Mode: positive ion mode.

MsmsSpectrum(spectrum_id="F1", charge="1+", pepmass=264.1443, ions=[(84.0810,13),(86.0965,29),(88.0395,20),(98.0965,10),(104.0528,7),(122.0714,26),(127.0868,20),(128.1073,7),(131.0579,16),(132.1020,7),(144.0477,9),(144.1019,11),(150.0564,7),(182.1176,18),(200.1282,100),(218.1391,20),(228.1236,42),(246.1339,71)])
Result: Ion C11H22NO6+, likely [M+H]+ of C11H21NO6; structure open. Likely class: Carboxylic acids and derivatives. Eluted at 24 s.
Assigned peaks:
- 246.1339 = C11H20NO5+ loss of H2O
- 228.1236 = C11H18NO4+ loss of 2 H2O
- 218.1391 = C10H20NO4+ loss of CH2O2
- 200.1282 = C10H18NO3+ loss of CH2O2 + H2O
- 182.1176 = C10H16NO2+ loss of CH6O4
- 144.1019 = C7H14NO2+ loss of C4H8O4
- 132.1020 = C6H14NO2+ loss of C5H8O4
- 128.1073 = C7H14NO+ loss of C4H8O5
- 98.0965 = C6H12N+ loss of C5H10O6
- 88.0395 = C3H6NO2+ loss of C8H16O4
- 86.0965 = C5H12N+ loss of C6H10O6
- 84.0810 = C5H10N+ loss of C6H12O6
Ranked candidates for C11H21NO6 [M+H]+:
- CC(C)CC(NCC(=O)C(O)C(O)CO)C(=O)O, p=0.19
- CC(C)CC(NCC1(O)OCC(O)C1O)C(=O)O (in silico), p=0.06
- something else, p=0.75

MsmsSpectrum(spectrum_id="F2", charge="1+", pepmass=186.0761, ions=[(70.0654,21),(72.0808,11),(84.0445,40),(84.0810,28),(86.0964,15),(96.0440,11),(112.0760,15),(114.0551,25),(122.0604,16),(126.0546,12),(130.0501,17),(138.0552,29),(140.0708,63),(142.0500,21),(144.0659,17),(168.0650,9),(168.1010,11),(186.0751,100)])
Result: The ion is C8H12NO4+. Eluted at 24 s.
Assigned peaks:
- 186.0751 = C8H12NO4+ precursor
- 168.0650 = C8H10NO3+ loss of H2O
- 144.0659 = C6H10NO3+ loss of C2H2O
- 142.0500 = C6H8NO3+ loss of C2H4O
- 140.0708 = C7H10NO2+ loss of CH2O2
- 138.0552 = C7H8NO2+ loss of CH4O2
- 130.0501 = C5H8NO3+ loss of C3H4O
- 126.0546 = C6H8NO2+ loss of C2H4O2
- 122.0604 = C7H8NO+ loss of CH2O2 + H2O
- 114.0551 = C5H8NO2+ loss of C3H4O2
- 112.0760 = C6H10NO+ loss of C2H2O3
- 96.0440 = C5H6NO+ loss of C3H6O3
- 86.0964 = C5H12N+ loss of C3O4
- 84.0810 = C5H10N+ loss of C3H2O4
- 84.0445 = C4H6NO+ loss of C4H6O3
- 72.0808 = C4H10N+ loss of C4H2O4
- 70.0654 = C4H8N+ loss of C4H4O4

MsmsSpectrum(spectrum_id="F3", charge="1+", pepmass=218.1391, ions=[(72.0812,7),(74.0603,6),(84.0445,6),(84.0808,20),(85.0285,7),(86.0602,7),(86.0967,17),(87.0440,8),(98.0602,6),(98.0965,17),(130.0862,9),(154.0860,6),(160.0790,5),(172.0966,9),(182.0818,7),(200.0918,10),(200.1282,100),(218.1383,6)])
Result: The ion is C10H20NO4+. Eluted at 24 s.
Assigned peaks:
- 218.1383 = C10H20NO4+ precursor
- 200.1282 = C10H18NO3+ loss of H2O
- 172.0966 = C8H14NO3+ loss of C2H6O
- 154.0860 = C8H12NO2+ loss of C2H8O2
- 130.0862 = C6H12NO2+ loss of C4H8O2
- 98.0965 = C6H12N+ loss of C4H8O4
- 98.0602 = C5H8NO+ loss of C5H12O3
- 87.0440 = C4H7O2+ loss of C6H13NO2
- 86.0967 = C5H12N+ loss of C5H8O4
- 86.0602 = C4H8NO+ loss of C6H12O3
- 85.0285 = C4H5O2+ loss of C6H15NO2
- 84.0808 = C5H10N+ loss of C5H10O4
- 84.0445 = C4H6NO+ loss of C6H14O3
- 74.0603 = C3H8NO+ loss of C7H12O3
- 72.0812 = C4H10N+ loss of C6H10O4

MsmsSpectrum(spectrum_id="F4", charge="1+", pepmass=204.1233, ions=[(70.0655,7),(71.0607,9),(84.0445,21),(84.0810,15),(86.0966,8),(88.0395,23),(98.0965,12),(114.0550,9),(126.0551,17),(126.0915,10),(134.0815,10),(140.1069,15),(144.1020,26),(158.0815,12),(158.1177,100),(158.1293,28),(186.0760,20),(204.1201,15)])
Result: The ion is C9H18NO4+. Likely class: Carboxylic acids and derivatives. Eluted at 25 s.
Assigned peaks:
- 158.1177 = C8H16NO2+ loss of CH2O2
- 158.0815 = C7H12NO3+ loss of C2H6O
- 144.1020 = C7H14NO2+ loss of C2H4O2
- 140.1069 = C8H14NO+ loss of CH2O2 + H2O
- 134.0815 = C5H12NO3+ loss of C4H6O
- 126.0915 = C7H12NO+ loss of C2H6O3
- 126.0551 = C6H8NO2+ loss of C3H10O2
- 114.0550 = C5H8NO2+ loss of C4H10O2
- 98.0965 = C6H12N+ loss of C3H6O4
- 88.0395 = C3H6NO2+ loss of C6H12O2
- 86.0966 = C5H12N+ loss of C4H6O4
- 84.0810 = C5H10N+ loss of C4H8O4
- 84.0445 = C4H6NO+ loss of C5H12O3
- 70.0655 = C4H8N+ loss of C5H10O4

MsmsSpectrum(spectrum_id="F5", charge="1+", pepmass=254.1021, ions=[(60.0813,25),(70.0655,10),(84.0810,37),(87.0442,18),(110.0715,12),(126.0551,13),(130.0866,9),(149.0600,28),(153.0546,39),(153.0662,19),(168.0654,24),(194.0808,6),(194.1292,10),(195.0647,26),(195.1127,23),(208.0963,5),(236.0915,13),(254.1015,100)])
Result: The ion is C12H16NO5+. Eluted at 25 s.
Assigned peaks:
- 254.1015 = C12H16NO5+ precursor
- 236.0915 = C12H14NO4+ loss of H2O
- 208.0963 = C11H14NO3+ loss of CH2O2
- 195.0647 = C10H11O4+ loss of C2H5NO
- 194.0808 = C10H12NO3+ loss of C2H4O2
- 168.0654 = C8H10NO3+ loss of C4H6O2
- 153.0546 = C8H9O3+ loss of C4H7NO2
- 149.0600 = C9H9O2+ loss of C3H7NO3
- 130.0866 = C6H12NO2+ loss of C6H4O3
- 126.0551 = C6H8NO2+ loss of C6H8O3
- 87.0442 = C4H7O2+ loss of C8H9NO3
- 84.0810 = C5H10N+ loss of C7H6O5
- 70.0655 = C4H8N+ loss of C8H8O5
- 60.0813 = C3H10N+ loss of C9H6O5

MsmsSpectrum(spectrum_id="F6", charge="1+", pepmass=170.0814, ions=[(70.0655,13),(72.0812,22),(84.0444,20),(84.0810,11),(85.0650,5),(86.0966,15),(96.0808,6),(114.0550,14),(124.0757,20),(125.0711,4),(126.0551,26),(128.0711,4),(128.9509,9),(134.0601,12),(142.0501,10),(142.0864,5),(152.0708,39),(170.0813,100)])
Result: The ion is C8H12NO3+. Eluted at 27 s.
Assigned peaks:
- 170.0813 = C8H12NO3+ precursor
- 152.0708 = C8H10NO2+ loss of H2O
- 142.0864 = C7H12NO2+ loss of CO
- 142.0501 = C6H8NO3+ loss of C2H4
- 134.0601 = C8H8NO+ loss of 2 H2O
- 128.0711 = C6H10NO2+ loss of C2H2O
- 126.0551 = C6H8NO2+ loss of C2H4O
- 124.0757 = C7H10NO+ loss of CH2O2
- 114.0550 = C5H8NO2+ loss of C3H4O
- 96.0808 = C6H10N+ loss of C2H2O3
- 86.0966 = C5H12N+ loss of C3O3
- 85.0650 = C5H9O+ loss of C3H3NO2
- 84.0810 = C5H10N+ loss of C3H2O3
- 84.0444 = C4H6NO+ loss of C4H6O2
- 72.0812 = C4H10N+ loss of C4H2O3
- 70.0655 = C4H8N+ loss of C4H4O3

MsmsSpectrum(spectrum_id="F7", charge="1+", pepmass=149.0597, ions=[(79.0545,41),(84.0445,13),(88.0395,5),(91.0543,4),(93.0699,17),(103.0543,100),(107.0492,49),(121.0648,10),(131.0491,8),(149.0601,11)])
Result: The ion is C9H9O2+. Eluted at 29 s.
Assigned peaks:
- 149.0601 = C9H9O2+ precursor
- 131.0491 = C9H7O+ loss of H2O
- 121.0648 = C8H9O+ loss of CO
- 107.0492 = C7H7O+ loss of C2H2O
- 103.0543 = C8H7+ loss of CH2O2
- 93.0699 = C7H9+ loss of C2O2
- 91.0543 = C7H7+ loss of C2H2O2
- 79.0545 = C6H7+ loss of C3H2O2

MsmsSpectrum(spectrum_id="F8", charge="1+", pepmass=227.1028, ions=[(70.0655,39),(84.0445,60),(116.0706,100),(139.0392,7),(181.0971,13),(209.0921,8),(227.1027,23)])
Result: Level 2: PyroGlu-Pro | C10H14N2O4 | [M+H]+ | O=C1CCC(C(=O)N2CCCC2C(=O)O)N1. Belongs to Organic acids and derivatives / Carboxylic acids and derivatives. Eluted at 30 s.
Assigned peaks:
- 227.1027 = C10H15N2O4+ precursor
- 209.0921 = C10H13N2O3+ loss of H2O
- 181.0971 = C9H13N2O2+ loss of CH2O2
- 139.0392 = C7H7O3+ loss of C3H8N2O
- 116.0706 = C5H10NO2+ loss of C5H5NO2
- 84.0445 = C4H6NO+ (*C1CCC(=O)N1)
- 70.0655 = C4H8N+ pyrrolinium (proline/pyrrolidine immonium)

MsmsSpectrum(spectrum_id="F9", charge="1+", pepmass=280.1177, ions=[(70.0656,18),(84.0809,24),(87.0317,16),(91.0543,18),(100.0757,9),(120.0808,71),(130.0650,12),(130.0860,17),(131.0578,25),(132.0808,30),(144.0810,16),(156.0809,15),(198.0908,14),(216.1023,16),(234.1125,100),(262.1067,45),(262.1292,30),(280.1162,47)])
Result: The ion is C14H18NO5+. Likely class: Carboxylic acids and derivatives. Eluted at 30 s.
Assigned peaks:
- 280.1162 = C14H18NO5+ precursor
- 262.1067 = C14H16NO4+ loss of H2O
- 234.1125 = C13H16NO3+ loss of CH2O2
- 216.1023 = C13H14NO2+ loss of CH2O2 + H2O
- 198.0908 = C13H12NO+ loss of CH6O4
- 156.0809 = C11H10N+ loss of C3H8O5
- 144.0810 = C10H10N+ loss of C4H8O5
- 132.0808 = C9H10N+ loss of C5H8O5
- 130.0860 = C6H12NO2+ loss of C8H6O3
- 130.0650 = C9H8N+ loss of C5H10O5
- 120.0808 = C8H10N+ loss of C6H8O5
- 100.0757 = C5H10NO+ loss of C9H8O4
- 91.0543 = C7H7+ loss of C7H11NO5
- 84.0809 = C5H10N+ loss of C9H8O5
- 70.0656 = C4H8N+
Ranked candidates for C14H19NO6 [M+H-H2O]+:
- O=C(O)C(Cc1ccccc1)NCC(=O)C(O)C(O)CO, p=0.27
- O=C(O)C(Cc1ccccc1)NCC1(O)OCC(O)C1O, p=0.11
- something else, p=0.62

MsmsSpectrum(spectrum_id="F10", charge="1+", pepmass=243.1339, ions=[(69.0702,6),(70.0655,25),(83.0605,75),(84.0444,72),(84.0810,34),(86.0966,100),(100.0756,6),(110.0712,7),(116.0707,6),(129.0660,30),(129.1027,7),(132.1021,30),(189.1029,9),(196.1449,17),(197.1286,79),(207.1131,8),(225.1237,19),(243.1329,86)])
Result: The ion is C11H19N2O4+. Likely class: Carboxylic acids and derivatives. Eluted at 31 s.
Assigned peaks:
- 243.1329 = C11H19N2O4+ precursor
- 225.1237 = C11H17N2O3+ loss of H2O
- 207.1131 = C11H15N2O2+ loss of 2 H2O
- 197.1286 = C10H17N2O2+ loss of CH2O2
- 189.1029 = C11H13N2O+ loss of 3 H2O
- 132.1021 = C6H14NO2+ loss of C5H5NO2
- 129.1027 = C6H13N2O+ loss of C5H6O3
- 129.0660 = C5H9N2O2+ loss of C6H10O2
- 116.0707 = C5H10NO2+ loss of C6H9NO2
- 100.0756 = C5H10NO+ loss of C6H9NO3
- 86.0966 = C5H12N+ loss of C6H7NO4
- 84.0810 = C5H10N+ loss of C6H9NO4
- 84.0444 = C4H6NO+ loss of C7H13NO3
- 83.0605 = C4H7N2+ loss of C7H12O4
- 70.0655 = C4H8N+ loss of C7H11NO4
- 69.0702 = C5H9+ loss of C6H10N2O4

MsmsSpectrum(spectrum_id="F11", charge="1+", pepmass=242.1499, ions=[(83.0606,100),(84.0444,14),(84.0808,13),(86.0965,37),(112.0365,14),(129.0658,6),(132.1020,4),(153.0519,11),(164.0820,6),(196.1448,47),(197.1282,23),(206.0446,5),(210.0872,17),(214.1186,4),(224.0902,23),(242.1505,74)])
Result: The ion is C11H20N3O3+. Likely class: Carboxylic acids and derivatives. Eluted at 31 s.
Assigned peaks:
- 242.1505 = C11H20N3O3+ precursor
- 214.1186 = C9H16N3O3+ loss of C2H4
- 197.1282 = C10H17N2O2+ loss of CH3NO
- 196.1448 = C10H18N3O+ loss of CH2O2
- 164.0820 = C8H10N3O+ loss of C3H10O2
- 132.1020 = C6H14NO2+ loss of C5H6N2O
- 129.0658 = C5H9N2O2+ loss of C6H11NO
- 86.0965 = C5H12N+ loss of C6H8N2O3
- 84.0808 = C5H10N+ loss of C6H10N2O3
- 84.0444 = C4H6NO+ loss of C7H14N2O2
- 83.0606 = C4H7N2+ loss of C7H13NO3
Ranked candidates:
- Gln-Leu, CC(C)CC(NC(=O)C(N)CCC(N)=O)C(=O)O as [M+H-H2O]+, p=0.08
- CC(C)CC1NC(=O)C(CCC(N)=O)NC1=O as [M+H]+, p=0.06
- Gln-Ile, CCC(C)C(NC(=O)C(N)CCC(N)=O)C(=O)O as [M+H-H2O]+, p=0.03
- something else, p=0.83

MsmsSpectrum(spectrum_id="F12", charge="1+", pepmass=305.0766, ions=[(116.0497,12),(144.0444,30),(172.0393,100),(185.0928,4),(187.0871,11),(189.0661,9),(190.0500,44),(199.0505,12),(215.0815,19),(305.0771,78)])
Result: Ion C14H13N2O6+, likely [M+H]+ of C14H12N2O6; structure open. Likely class: Carboxylic acids and derivatives. Eluted at 37 s.
Assigned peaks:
- 305.0771 = C14H13N2O6+ precursor
- 215.0815 = C12H11N2O2+ loss of C2H2O4
- 199.0505 = C11H7N2O2+ loss of C3H6O4
- 190.0500 = C10H8NO3+ loss of C4H5NO3
- 189.0661 = C10H9N2O2+ loss of C4H4O4
- 187.0871 = C11H11N2O+ loss of C3H2O5
- 172.0393 = C10H6NO2+ loss of C4H7NO4
- 144.0444 = C9H6NO+ loss of C5H7NO5
- 116.0497 = C8H6N+ loss of C6H7NO6
Ranked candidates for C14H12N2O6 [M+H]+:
- 2-(2-oxo-1,2-dihydroquinoline-4-carboxamido)succinic acid, O=C(O)CC(NC(=O)c1cc(O)nc2ccccc12)C(=O)O, p=0.18
- something else, p=0.82

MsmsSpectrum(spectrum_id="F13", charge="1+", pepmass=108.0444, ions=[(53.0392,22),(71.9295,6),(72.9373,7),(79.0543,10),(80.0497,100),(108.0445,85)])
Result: The ion is C6H6NO+. Eluted at 37 s.
Assigned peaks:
- 108.0445 = C6H6NO+ precursor
- 80.0497 = C5H6N+ loss of CO
- 53.0392 = C4H5+ loss of C2HNO

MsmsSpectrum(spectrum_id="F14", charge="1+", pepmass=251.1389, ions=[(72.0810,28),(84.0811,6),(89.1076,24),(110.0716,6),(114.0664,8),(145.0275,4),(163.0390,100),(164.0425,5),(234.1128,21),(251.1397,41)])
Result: C13H18N2O3, [M+H]+: Caffeoyl putrescin or an isomer (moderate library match). NCCCCNC(=O)C=Cc1ccc(O)c(O)c1. Belongs to Phenylpropanoids and polyketides / Cinnamic acids and derivatives. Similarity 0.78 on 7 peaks. Eluted at 38 s.
Assigned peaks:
- 251.1397 = C13H19N2O3+ precursor
- 234.1128 = C13H16NO3+ loss of NH3
- 163.0390 = C9H7O3+ loss of C4H12N2
- 89.1076 = C4H13N2+ loss of C9H6O3
- 72.0810 = C4H10N+ loss of C9H9NO3

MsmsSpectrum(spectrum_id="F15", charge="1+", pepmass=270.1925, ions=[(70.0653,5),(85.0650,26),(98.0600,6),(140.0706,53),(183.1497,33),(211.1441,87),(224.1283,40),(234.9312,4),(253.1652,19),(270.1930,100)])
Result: Ion C12H24N5O2+, likely [M+H]+ of C12H23N5O2; structure open. Likely class: Carboxylic acids and derivatives. Eluted at 42 s.
Assigned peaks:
- 270.1930 = C12H24N5O2+ precursor
- 253.1652 = C12H21N4O2+ loss of NH3
- 211.1441 = C11H19N2O2+ loss of CH5N3
- 183.1497 = C10H19N2O+ loss of C2H5N3O
- 140.0706 = C7H10NO2+ loss of C5H14N4
- 98.0600 = C5H8NO+ loss of C7H16N4O
- 85.0650 = C5H9O+ loss of C7H15N5O
- 70.0653 = C4H8N+
Ranked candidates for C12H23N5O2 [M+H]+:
- cyclo(L-Leu-Arg), CC(C)CC1NC(=O)C(CCCNC(=N)N)NC1=O, p=0.45
- CCC(C)C1NC(=O)C(CCCNC(=N)N)NC1=O (in silico), p=0.04
- something else, p=0.51

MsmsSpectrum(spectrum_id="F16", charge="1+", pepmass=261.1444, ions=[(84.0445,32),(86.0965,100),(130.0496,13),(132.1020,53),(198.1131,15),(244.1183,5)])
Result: C11H20N2O5, seen as [M+H]+. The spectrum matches gamma-Glutamylleucine, CC(C)CC(N=C(O)CCC(N)C(=O)O)C(=O)O (MSI level 2). Regioisomers cannot be ruled out by MS2. Belongs to Organic acids and derivatives > Carboxylic acids and derivatives. Eluted at 52 s.
Assigned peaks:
- 244.1183 = C11H18NO5+ loss of NH3
- 198.1131 = C10H16NO3+ loss of CH5NO2
- 132.1020 = C6H14NO2+ loss of C5H7NO3
- 130.0496 = C5H8NO3+ loss of C6H13NO2
- 86.0965 = C5H12N+ loss of C6H9NO5
- 84.0445 = C4H6NO+ loss of C7H15NO4

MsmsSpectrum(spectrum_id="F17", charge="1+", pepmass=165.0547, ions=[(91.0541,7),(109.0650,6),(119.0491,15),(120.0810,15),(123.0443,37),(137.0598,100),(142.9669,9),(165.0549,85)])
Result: Level 4: C9H9O3+. Eluted at 69 s.
Assigned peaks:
- 165.0549 = C9H9O3+ precursor
- 137.0598 = C8H9O2+ loss of CO
- 123.0443 = C7H7O2+ loss of C2H2O
- 119.0491 = C8H7O+ loss of CH2O2
- 109.0650 = C7H9O+ loss of C2O2
- 91.0541 = C7H7+ loss of C2H2O3

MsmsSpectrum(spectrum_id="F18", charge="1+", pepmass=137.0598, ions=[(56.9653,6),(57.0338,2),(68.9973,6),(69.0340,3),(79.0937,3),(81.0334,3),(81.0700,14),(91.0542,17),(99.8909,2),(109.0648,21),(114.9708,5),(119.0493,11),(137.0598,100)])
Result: The ion is C8H9O2+. May be an in-source fragment. Eluted at 71 s.
Assigned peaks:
- 137.0598 = C8H9O2+ precursor
- 119.0493 = C8H7O+ loss of H2O
- 109.0648 = C7H9O+ loss of CO
- 91.0542 = C7H7+ loss of CH2O2
- 81.0700 = C6H9+ loss of C2O2
- 81.0334 = C5H5O+ loss of C3H4O
- 69.0340 = C4H5O+ loss of C4H4O
- 68.9973 = C3HO2+ loss of C5H8
- 57.0338 = C3H5O+ loss of C5H4O

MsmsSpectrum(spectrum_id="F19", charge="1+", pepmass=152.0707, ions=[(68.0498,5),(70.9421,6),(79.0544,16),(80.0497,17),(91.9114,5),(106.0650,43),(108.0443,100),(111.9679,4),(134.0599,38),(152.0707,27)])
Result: The ion is C8H10NO2+. Eluted at 76 s.
Assigned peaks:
- 152.0707 = C8H10NO2+ precursor
- 134.0599 = C8H8NO+ loss of H2O
- 108.0443 = C6H6NO+ loss of C2H4O
- 106.0650 = C7H8N+ loss of CH2O2
- 80.0497 = C5H6N+ loss of C3H4O2
- 79.0544 = C6H7+ loss of C2H3NO2
- 68.0498 = C4H6N+ loss of C4H4O2
Ranked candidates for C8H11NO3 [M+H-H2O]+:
- 1-(2-hydroxyethyl)-5-(hydroxymethyl)pyrrole-2-carbaldehyde, O=Cc1ccc(CO)n1CCO, p=0.40
- something else, p=0.60

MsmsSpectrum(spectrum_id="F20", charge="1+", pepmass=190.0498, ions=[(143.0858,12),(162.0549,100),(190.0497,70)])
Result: Ion C10H8NO3+, likely [M+H]+ of C10H7NO3; structure open. Eluted at 80 s.
Assigned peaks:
- 190.0497 = C10H8NO3+ precursor
- 162.0549 = C9H8NO2+ loss of CO
Ranked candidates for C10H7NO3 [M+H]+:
- Kynurenic acid, O=C(O)c1cc(=O)c2ccccc2[nH]1, p=0.41
- (8-hydroxyquinolin-2-yl) formate, O=COc1ccc2cccc(O)c2n1, p=0.06
- something else, p=0.53

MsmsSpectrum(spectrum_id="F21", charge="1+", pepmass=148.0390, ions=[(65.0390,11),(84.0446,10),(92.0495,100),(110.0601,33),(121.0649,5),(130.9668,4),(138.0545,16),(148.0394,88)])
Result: The ion is C8H6NO2+. Eluted at 100 s.
Assigned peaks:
- 148.0394 = C8H6NO2+ precursor
- 92.0495 = C6H6N+ loss of C2O2
- 65.0390 = C5H5+ loss of C3HNO2

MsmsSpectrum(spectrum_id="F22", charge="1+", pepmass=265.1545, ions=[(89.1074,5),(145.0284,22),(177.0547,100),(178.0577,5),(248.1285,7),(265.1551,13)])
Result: C14H20N2O3, seen as [M+H]+. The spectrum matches Feruloylputrescine, COc1cc(C=CC(=O)NCCCCN)ccc1O (MSI level 2). Class: Cinnamic acids and derivatives. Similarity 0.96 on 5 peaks. Eluted at 108 s.
Assigned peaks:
- 265.1551 = C14H21N2O3+ precursor
- 248.1285 = C14H18NO3+ loss of NH3
- 177.0547 = C10H9O3+ feruloyl acylium
- 145.0284 = C9H5O2+ loss of C5H16N2O
- 89.1074 = C4H13N2+ (*NCCCCN)

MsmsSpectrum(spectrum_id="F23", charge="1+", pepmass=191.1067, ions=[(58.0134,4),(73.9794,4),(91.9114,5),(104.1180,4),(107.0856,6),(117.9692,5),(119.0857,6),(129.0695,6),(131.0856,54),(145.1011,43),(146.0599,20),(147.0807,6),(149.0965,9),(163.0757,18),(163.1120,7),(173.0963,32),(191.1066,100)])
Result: The ion is C12H15O2+. Eluted at 130 s.
Assigned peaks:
- 191.1066 = C12H15O2+ precursor
- 173.0963 = C12H13O+ loss of H2O
- 163.1120 = C11H15O+ loss of CO
- 163.0757 = C10H11O2+ loss of C2H4
- 149.0965 = C10H13O+ loss of C2H2O
- 147.0807 = C10H11O+ loss of C2H4O
- 145.1011 = C11H13+ loss of CH2O2
- 131.0856 = C10H11+ loss of C2H4O2
- 129.0695 = C10H9+ loss of C2H6O2
- 119.0857 = C9H11+ loss of C3H4O2
- 107.0856 = C8H11+ loss of C4H4O2

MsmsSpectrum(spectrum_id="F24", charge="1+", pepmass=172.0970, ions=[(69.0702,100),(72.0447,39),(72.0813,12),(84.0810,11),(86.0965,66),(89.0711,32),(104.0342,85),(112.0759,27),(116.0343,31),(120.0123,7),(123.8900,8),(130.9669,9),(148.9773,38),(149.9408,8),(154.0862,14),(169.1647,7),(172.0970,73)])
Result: The ion is C8H14NO3+. Eluted at 131 s.
Assigned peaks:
- 172.0970 = C8H14NO3+ precursor
- 154.0862 = C8H12NO2+ loss of H2O
- 116.0343 = C4H6NO3+ loss of C4H8
- 112.0759 = C6H10NO+ loss of C2H4O2
- 104.0342 = C3H6NO3+ loss of C5H8
- 86.0965 = C5H12N+ loss of C3H2O3
- 84.0810 = C5H10N+ loss of C3H4O3
- 72.0813 = C4H10N+ loss of C4H4O3
- 72.0447 = C3H6NO+ loss of C5H8O2
- 69.0702 = C5H9+ loss of C3H5NO3

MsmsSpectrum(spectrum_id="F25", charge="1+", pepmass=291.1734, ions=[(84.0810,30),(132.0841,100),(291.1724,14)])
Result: Ion C13H27N2O3S+, likely [M+H]+ of C13H26N2O3S; structure open. Likely class: Carboxylic acids and derivatives. Eluted at 134 s.
Assigned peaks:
- 291.1724 = C13H27N2O3S+ precursor
- 132.0841 = C6H14NS+ loss of C7H13NO3
- 84.0810 = C5H10N+

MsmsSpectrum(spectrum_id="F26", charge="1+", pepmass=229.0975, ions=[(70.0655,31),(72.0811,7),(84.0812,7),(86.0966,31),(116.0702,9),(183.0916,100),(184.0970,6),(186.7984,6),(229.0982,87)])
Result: Best ion formula, uncertain: C13H13N2O2+. Eluted at 137 s.
Assigned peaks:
- 229.0982 = C13H13N2O2+ precursor
- 183.0916 = C12H11N2+ loss of CH2O2
- 70.0655 = C4H8N+ loss of C9H5NO2
Ranked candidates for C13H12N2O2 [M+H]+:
- CC1=NC(C(=O)O)Cc2c1[nH]c1ccccc21, p=0.32
- something else, p=0.68

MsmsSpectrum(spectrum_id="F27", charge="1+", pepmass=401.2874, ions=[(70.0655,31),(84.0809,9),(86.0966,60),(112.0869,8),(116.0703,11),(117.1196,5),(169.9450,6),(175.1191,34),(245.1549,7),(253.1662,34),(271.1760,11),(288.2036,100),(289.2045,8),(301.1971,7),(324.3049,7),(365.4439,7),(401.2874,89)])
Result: isoleucylleucylarginine, CCC(C)C(N)C(=O)NC(CC(C)C)C(=O)NC(CCCN=C(N)N)C(=O)O or a close isomer (C18H36N6O4, [M+H]+). Likely class: Polypeptides. Eluted at 140 s.
Assigned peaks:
- 401.2874 = C18H37N6O4+ precursor
- 301.1971 = C12H25N6O3+ loss of C6H12O
- 288.2036 = C12H26N5O3+ loss of C6H11NO
- 271.1760 = C12H23N4O3+ loss of C6H14N2O
- 253.1662 = C12H21N4O2+ loss of C6H16N2O2
- 175.1191 = C6H15N4O2+
- 116.0703 = C5H10NO2+
- 112.0869 = C5H10N3+
- 86.0966 = C5H12N+
- 84.0809 = C5H10N+
- 70.0655 = C4H8N+

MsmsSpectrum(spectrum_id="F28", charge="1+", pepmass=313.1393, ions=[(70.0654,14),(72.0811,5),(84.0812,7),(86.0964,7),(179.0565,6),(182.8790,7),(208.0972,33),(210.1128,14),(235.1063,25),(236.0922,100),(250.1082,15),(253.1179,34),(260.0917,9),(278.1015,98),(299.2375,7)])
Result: The ion is C14H21N2O6+. Likely class: Carboxylic acids and derivatives. Eluted at 141 s.
Assigned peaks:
- 278.1015 = C14H16NO5+ loss of H2O + NH3
- 260.0917 = C14H14NO4+ loss of 2 H2O + NH3
- 253.1179 = C12H17N2O4+ loss of C2H4O2
- 250.1082 = C13H16NO4+ loss of CH5NO2
- 236.0922 = C12H14NO4+ loss of C2H7NO2
- 210.1128 = C11H16NO3+ loss of C3H5NO3
- 208.0972 = C11H14NO3+ loss of C3H7NO3
- 86.0964 = C5H12N+
- 84.0812 = C5H10N+
- 72.0811 = C4H10N+
- 70.0654 = C4H8N+

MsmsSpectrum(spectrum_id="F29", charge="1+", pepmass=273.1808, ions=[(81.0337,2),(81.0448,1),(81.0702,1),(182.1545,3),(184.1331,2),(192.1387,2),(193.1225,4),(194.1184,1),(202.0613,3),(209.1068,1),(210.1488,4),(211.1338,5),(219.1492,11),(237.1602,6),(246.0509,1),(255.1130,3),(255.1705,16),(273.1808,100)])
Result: Ion C13H25N2O4+, likely [M+H]+ of C13H24N2O4; structure open. Eluted at 145 s.
Assigned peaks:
- 273.1808 = C13H25N2O4+ precursor
- 255.1705 = C13H23N2O3+ loss of H2O
- 237.1602 = C13H21N2O2+ loss of 2 H2O
- 219.1492 = C13H19N2O+ loss of 3 H2O
- 211.1338 = C12H19O3+ loss of CH6N2O
- 210.1488 = C12H20NO2+ loss of CH5NO2
- 194.1184 = C11H16NO2+ loss of C2H9NO2
- 193.1225 = C12H17O2+ loss of CH8N2O2
- 192.1387 = C12H18NO+ loss of CH7NO3
- 184.1331 = C10H18NO2+ loss of C3H7NO2
- 182.1545 = C11H20NO+ loss of C2H5NO3
- 81.0702 = C6H9+ loss of C7H16N2O4
- 81.0448 = C4H5N2+ loss of C9H20O4
- 81.0337 = C5H5O+ loss of C8H20N2O3

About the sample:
Species: Mus musculus
Acquired on: Q Exactive
Run details: method: C18 reverse phase, positive mode, Q Exactive; latitude and longitude as deposited: 40.10 N, 107.25 W; time: day 48; material: feces; setting: chronic disruption of rhythms; social defeat: SHC; treatment: vehicle (borate-buffered saline); strain: C57BL/6N
Dataset: ONR Primary - Stool
